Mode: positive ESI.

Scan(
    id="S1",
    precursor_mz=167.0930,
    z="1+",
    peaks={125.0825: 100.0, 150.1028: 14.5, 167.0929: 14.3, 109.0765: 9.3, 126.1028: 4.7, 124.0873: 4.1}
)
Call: Ion C7H11N4O+, likely [M+H]+ of C7H10N4O; structure open. Estimated probability 0.93. tR 11.1 min.
Peaks:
109.0765 C6H9N2+ (CH2N2O lost)
124.0873 C6H10N3+ (HNCO lost)
125.0825 C5H9N4+ (C2H2O lost)
167.0929 C7H11N4O+ precursor
Structure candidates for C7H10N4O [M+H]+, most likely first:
CC(=O)Nc1nc(C)nc(C)n1 (in silico), p=6%
CC(=O)Nc1nnc(C)c(C)n1 (in silico), p=5%
N-[6-(methylamino)pyrimidin-4-yl]acetamide, CNc1cc(NC(C)=O)ncn1, p=4%
other, p=85%

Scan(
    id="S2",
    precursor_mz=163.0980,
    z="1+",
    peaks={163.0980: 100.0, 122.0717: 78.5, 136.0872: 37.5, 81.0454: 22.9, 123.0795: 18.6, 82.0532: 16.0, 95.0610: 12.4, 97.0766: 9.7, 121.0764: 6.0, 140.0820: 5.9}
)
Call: Composition C8H11N4+; not identified further. Estimated probability 1.00. tR 11.1 min.
Peaks:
81.0454 C4H5N2+ (C4H6N2 lost)
95.0610 C5H7N2+ (C3H4N2 lost)
97.0766 C5H9N2+ (C3H2N2 lost)
121.0764 C7H9N2+ (CH2N2 lost)
122.0717 C6H8N3+ (C2H3N lost)
123.0795 C6H9N3+•
136.0872 C7H10N3+ (HCN lost)
163.0980 C8H11N4+ precursor

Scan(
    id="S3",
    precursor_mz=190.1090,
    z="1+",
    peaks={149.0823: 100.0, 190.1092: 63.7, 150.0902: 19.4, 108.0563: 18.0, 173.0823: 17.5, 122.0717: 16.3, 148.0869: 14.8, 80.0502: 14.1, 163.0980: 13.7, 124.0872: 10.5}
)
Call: Composition C9H12N5+; not identified further. Estimated probability 0.99. tR 11.2 min.
Peaks:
80.0502 C5H6N+
108.0563 C5H6N3+ (C4H6N2 lost)
122.0717 C6H8N3+ (C3H4N2 lost)
124.0872 C6H10N3+ (C3H2N2 lost)
148.0869 C8H10N3+ (CH2N2 lost)
149.0823 C7H9N4+ (C2H3N lost)
150.0902 C7H10N4+•
163.0980 C8H11N4+ (HCN lost)
173.0823 C9H9N4+ (NH3 lost)
190.1092 C9H12N5+ precursor

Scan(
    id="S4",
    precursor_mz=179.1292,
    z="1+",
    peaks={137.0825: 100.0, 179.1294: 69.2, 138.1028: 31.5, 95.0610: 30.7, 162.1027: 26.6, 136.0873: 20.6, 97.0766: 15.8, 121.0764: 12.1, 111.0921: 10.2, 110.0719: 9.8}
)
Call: Composition C9H15N4+; not identified further. Estimated probability 0.99. tR 11.1 min.
Peaks:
95.0610 C5H7N2+ (C4H8N2 lost)
97.0766 C5H9N2+ (C4H6N2 lost)
110.0719 C5H8N3+ (C4H7N lost)
111.0921 C6H11N2+ (C3H4N2 lost)
121.0764 C7H9N2+ (C2H6N2 lost)
136.0873 C7H10N3+ (C2H5N lost)
137.0825 C6H9N4+ (C3H6 lost)
138.1028 C7H12N3+ (C2H3N lost)
162.1027 C9H12N3+ (NH3 lost)
179.1294 C9H15N4+ precursor

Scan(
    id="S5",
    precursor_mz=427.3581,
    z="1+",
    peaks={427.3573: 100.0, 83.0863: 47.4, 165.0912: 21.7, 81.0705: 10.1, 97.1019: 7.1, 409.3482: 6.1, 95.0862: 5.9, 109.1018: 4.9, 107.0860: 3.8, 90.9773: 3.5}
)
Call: Best ion formula, uncertain: C29H47O2+. Likely class: Steroids and steroid derivatives. Estimated probability 0.86. tR 11.2 min.
Peaks:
81.0705 C6H9+
83.0863 C6H11+
95.0862 C7H11+
97.1019 C7H13+
107.0860 C8H11+
109.1018 C8H13+
165.0912 C10H13O2+
409.3482 C29H45O+ (H2O lost)
427.3573 C29H47O2+ precursor

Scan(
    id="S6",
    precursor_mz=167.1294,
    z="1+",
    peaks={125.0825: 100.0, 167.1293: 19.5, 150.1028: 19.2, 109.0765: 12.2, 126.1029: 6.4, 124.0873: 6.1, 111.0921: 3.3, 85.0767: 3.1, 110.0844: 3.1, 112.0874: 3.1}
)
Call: Ion C8H15N4+, likely [M+H]+ of C8H14N4; structure open. Estimated probability 0.89. tR 11.2 min.
Peaks:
109.0765 C6H9N2+ (C2H6N2 lost)
124.0873 C6H10N3+ (C2H5N lost)
125.0825 C5H9N4+ (C3H6 lost)
126.1029 C6H12N3+ (C2H3N lost)
150.1028 C8H12N3+ (NH3 lost)
167.1293 C8H15N4+ precursor

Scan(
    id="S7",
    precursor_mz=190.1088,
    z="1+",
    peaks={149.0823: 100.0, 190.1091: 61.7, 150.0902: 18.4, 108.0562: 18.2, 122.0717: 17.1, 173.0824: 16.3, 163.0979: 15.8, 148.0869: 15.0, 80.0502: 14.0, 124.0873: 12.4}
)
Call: Composition C9H12N5+; not identified further. Estimated probability 0.99. tR 11.1 min.
Peaks:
80.0502 C5H6N+
108.0562 C5H6N3+ (C4H6N2 lost)
122.0717 C6H8N3+ (C3H4N2 lost)
124.0873 C6H10N3+ (C3H2N2 lost)
148.0869 C8H10N3+ (CH2N2 lost)
149.0823 C7H9N4+ (C2H3N lost)
150.0902 C7H10N4+•
163.0979 C8H11N4+ (HCN lost)
173.0824 C9H9N4+ (NH3 lost)
190.1091 C9H12N5+ precursor

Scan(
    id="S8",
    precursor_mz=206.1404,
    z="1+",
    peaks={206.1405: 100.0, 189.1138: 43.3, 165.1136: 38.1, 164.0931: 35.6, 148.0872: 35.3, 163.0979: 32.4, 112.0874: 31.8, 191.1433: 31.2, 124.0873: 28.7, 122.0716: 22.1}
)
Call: Composition C10H16N5+; not identified further. Estimated probability 0.97. tR 11.1 min.
Peaks:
112.0874 C5H10N3+ (C5H6N2 lost)
122.0716 C6H8N3+ (C4H8N2 lost)
124.0873 C6H10N3+ (C4H6N2 lost)
148.0872 C8H10N3+ (C2H6N2 lost)
163.0979 C8H11N4+ (C2H5N lost)
164.0931 C7H10N5+ (C3H6 lost)
165.1136 C8H13N4+ (C2H3N lost)
189.1138 C10H13N4+ (NH3 lost)
206.1405 C10H16N5+ precursor

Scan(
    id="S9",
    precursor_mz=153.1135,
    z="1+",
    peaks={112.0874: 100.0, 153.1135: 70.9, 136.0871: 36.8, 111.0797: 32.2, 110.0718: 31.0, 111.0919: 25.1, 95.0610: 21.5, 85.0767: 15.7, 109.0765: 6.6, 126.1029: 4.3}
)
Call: Composition C7H13N4+; not identified further. Estimated probability 1.00. tR 11.1 min.
Peaks:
85.0767 C4H9N2+ (C3H4N2 lost)
95.0610 C5H7N2+ (C2H6N2 lost)
109.0765 C6H9N2+ (CH4N2 lost)
110.0718 C5H8N3+ (C2H5N lost)
111.0919 C6H11N2+ (CH2N2 lost)
112.0874 C5H10N3+ (C2H3N lost)
126.1029 C6H12N3+ (HCN lost)
136.0871 C7H10N3+ (NH3 lost)
153.1135 C7H13N4+ precursor

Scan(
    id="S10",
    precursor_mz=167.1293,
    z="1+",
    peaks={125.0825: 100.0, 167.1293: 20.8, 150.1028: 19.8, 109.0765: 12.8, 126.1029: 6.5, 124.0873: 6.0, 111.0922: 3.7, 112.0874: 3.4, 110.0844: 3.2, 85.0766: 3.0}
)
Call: Ion C8H15N4+, likely [M+H]+ of C8H14N4; structure open. Estimated probability 0.89. tR 11.1 min.
Peaks:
109.0765 C6H9N2+ (C2H6N2 lost)
124.0873 C6H10N3+ (C2H5N lost)
125.0825 C5H9N4+ (C3H6 lost)
126.1029 C6H12N3+ (C2H3N lost)
150.1028 C8H12N3+ (NH3 lost)
167.1293 C8H15N4+ precursor

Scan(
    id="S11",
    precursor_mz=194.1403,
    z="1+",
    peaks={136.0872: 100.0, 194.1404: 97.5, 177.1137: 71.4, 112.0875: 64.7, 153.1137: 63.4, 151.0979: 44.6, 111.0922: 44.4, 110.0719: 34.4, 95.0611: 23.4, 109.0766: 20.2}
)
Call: Composition C9H16N5+; not identified further. Estimated probability 1.00. tR 11.1 min.
Peaks:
95.0611 C5H7N2+ (C4H9N3 lost)
109.0766 C6H9N2+ (C3H7N3 lost)
110.0719 C5H8N3+ (C4H8N2 lost)
111.0922 C6H11N2+ (C3H5N3 lost)
112.0875 C5H10N3+ (C4H6N2 lost)
136.0872 C7H10N3+ (C2H6N2 lost)
151.0979 C7H11N4+ (C2H5N lost)
153.1137 C7H13N4+ (C2H3N lost)
194.1404 C9H16N5+ precursor

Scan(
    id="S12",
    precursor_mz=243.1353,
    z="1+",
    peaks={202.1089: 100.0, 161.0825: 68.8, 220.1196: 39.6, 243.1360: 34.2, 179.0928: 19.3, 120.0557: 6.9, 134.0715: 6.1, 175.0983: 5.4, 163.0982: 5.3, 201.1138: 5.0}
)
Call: Composition C12H15N6+; not identified further. This ion alone may not settle the call. Estimated probability 0.97. tR 11.1 min.
Peaks:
120.0557 C6H6N3+
134.0715 C7H8N3+
161.0825 C8H9N4+ (C4H6N2 lost)
163.0982 C8H11N4+ (C4H4N2 lost)
175.0983 C9H11N4+ (C3H4N2 lost)
201.1138 C11H13N4+ (CH2N2 lost)
202.1089 C10H12N5+ (C2H3N lost)
243.1360 C12H15N6+ precursor

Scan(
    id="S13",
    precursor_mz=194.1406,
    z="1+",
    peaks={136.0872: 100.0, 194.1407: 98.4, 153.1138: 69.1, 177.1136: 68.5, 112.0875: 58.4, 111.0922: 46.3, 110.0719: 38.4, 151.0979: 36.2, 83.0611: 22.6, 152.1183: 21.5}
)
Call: Composition C9H16N5+; not identified further. Estimated probability 1.00. tR 11.2 min.
Peaks:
83.0611 C4H7N2+
110.0719 C5H8N3+ (C4H8N2 lost)
111.0922 C6H11N2+ (C3H5N3 lost)
112.0875 C5H10N3+ (C4H6N2 lost)
136.0872 C7H10N3+ (C2H6N2 lost)
151.0979 C7H11N4+ (C2H5N lost)
152.1183 C8H14N3+ (CH2N2 lost)
153.1138 C7H13N4+ (C2H3N lost)
194.1407 C9H16N5+ precursor

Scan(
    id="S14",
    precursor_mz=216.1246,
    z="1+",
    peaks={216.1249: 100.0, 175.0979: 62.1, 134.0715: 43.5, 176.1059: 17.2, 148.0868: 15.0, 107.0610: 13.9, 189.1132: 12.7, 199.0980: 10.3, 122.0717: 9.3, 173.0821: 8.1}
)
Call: Composition C11H14N5+; not identified further. Estimated probability 1.00. tR 11.2 min.
Peaks:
107.0610 C6H7N2+
122.0717 C6H8N3+ (C5H6N2 lost)
134.0715 C7H8N3+ (C4H6N2 lost)
148.0868 C8H10N3+ (C3H4N2 lost)
173.0821 C9H9N4+ (C2H5N lost)
175.0979 C9H11N4+ (C2H3N lost)
176.1059 C9H12N4+•
189.1132 C10H13N4+ (HCN lost)
199.0980 C11H11N4+ (NH3 lost)
216.1249 C11H14N5+ precursor

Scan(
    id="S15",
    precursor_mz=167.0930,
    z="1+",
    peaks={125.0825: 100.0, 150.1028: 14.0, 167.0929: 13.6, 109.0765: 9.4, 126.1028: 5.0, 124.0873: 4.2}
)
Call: Ion C7H11N4O+, likely [M+H]+ of C7H10N4O; structure open. Estimated probability 0.94. tR 11.2 min.
Peaks:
109.0765 C6H9N2+ (CH2N2O lost)
124.0873 C6H10N3+ (HNCO lost)
125.0825 C5H9N4+ (C2H2O lost)
167.0929 C7H11N4O+ precursor
Structure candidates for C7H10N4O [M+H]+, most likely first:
CC(=O)Nc1nc(C)nc(C)n1 (in silico), p=6%
CC(=O)Nc1nnc(C)c(C)n1 (in silico), p=5%
N-[6-(methylamino)pyrimidin-4-yl]acetamide, CNc1cc(NC(C)=O)ncn1, p=4%
other, p=85%

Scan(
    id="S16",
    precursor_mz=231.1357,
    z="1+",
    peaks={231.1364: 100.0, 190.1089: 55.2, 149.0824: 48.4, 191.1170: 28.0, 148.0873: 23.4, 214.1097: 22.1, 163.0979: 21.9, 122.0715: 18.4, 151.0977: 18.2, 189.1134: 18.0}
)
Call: Composition C11H15N6+; not identified further. This ion alone may not settle the call. Estimated probability 0.97. tR 11.1 min.
Peaks:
122.0715 C6H8N3+
148.0873 C8H10N3+ (C3H5N3 lost)
149.0824 C7H9N4+ (C4H6N2 lost)
151.0977 C7H11N4+ (C4H4N2 lost)
163.0979 C8H11N4+ (C3H4N2 lost)
189.1134 C10H13N4+ (CH2N2 lost)
190.1089 C9H12N5+ (C2H3N lost)
191.1170 C9H13N5+•
214.1097 C11H12N5+ (NH3 lost)
231.1364 C11H15N6+ precursor

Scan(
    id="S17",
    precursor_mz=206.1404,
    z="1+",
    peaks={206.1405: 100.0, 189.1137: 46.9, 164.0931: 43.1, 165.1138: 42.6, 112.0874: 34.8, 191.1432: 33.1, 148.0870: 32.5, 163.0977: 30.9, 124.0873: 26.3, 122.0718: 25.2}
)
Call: Composition C10H16N5+; not identified further. Estimated probability 0.97. tR 11.2 min.
Peaks:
112.0874 C5H10N3+ (C5H6N2 lost)
122.0718 C6H8N3+ (C4H8N2 lost)
124.0873 C6H10N3+ (C4H6N2 lost)
148.0870 C8H10N3+ (C2H6N2 lost)
163.0977 C8H11N4+ (C2H5N lost)
164.0931 C7H10N5+ (C3H6 lost)
165.1138 C8H13N4+ (C2H3N lost)
189.1137 C10H13N4+ (NH3 lost)
206.1405 C10H16N5+ precursor

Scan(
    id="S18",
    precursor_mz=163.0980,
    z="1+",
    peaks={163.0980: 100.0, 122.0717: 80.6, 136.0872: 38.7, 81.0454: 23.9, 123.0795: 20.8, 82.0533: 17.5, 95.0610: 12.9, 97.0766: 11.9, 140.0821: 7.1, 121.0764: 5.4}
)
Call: Composition C8H11N4+; not identified further. Estimated probability 1.00. tR 11.2 min.
Peaks:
81.0454 C4H5N2+ (C4H6N2 lost)
95.0610 C5H7N2+ (C3H4N2 lost)
97.0766 C5H9N2+ (C3H2N2 lost)
121.0764 C7H9N2+ (CH2N2 lost)
122.0717 C6H8N3+ (C2H3N lost)
123.0795 C6H9N3+•
136.0872 C7H10N3+ (HCN lost)
163.0980 C8H11N4+ precursor

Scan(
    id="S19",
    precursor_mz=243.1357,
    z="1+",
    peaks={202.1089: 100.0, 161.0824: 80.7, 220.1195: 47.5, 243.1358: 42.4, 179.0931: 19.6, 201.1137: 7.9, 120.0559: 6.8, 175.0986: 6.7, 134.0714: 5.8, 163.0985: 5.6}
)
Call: Composition C12H15N6+; not identified further. This ion alone may not settle the call. Estimated probability 0.97. tR 11.2 min.
Peaks:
120.0559 C6H6N3+
134.0714 C7H8N3+
161.0824 C8H9N4+ (C4H6N2 lost)
163.0985 C8H11N4+ (C4H4N2 lost)
175.0986 C9H11N4+ (C3H4N2 lost)
201.1137 C11H13N4+ (CH2N2 lost)
202.1089 C10H12N5+ (C2H3N lost)
243.1358 C12H15N6+ precursor

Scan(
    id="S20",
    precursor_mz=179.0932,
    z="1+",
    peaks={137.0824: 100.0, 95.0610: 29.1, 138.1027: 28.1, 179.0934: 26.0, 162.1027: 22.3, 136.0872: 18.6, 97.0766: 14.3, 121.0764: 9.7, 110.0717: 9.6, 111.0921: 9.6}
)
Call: Composition C8H11N4O+; not identified further. Estimated probability 0.98. tR 11.1 min.
Peaks:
95.0610 C5H7N2+ (C3H4N2O lost)
97.0766 C5H9N2+ (C3H2N2O lost)
110.0717 C5H8N3+ (C3H3NO lost)
111.0921 C6H11N2+ (C2N2O lost)
121.0764 C7H9N2+ (CH2N2O lost)
136.0872 C7H10N3+ (HNCO lost)
137.0824 C6H9N4+ (C2H2O lost)
179.0934 C8H11N4O+ precursor

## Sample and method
Sample origin: Mus musculus
MS platform: Q Exactive
Preparation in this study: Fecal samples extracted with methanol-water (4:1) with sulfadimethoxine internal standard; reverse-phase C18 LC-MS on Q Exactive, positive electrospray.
Run details: health: healthy; treatment: iron-enriched diet (0.6% Fe); method: C18 reverse phase, positive ESI, Q Exactive; extract: methanol-water (4:1); material: feces; time: day 82
Title: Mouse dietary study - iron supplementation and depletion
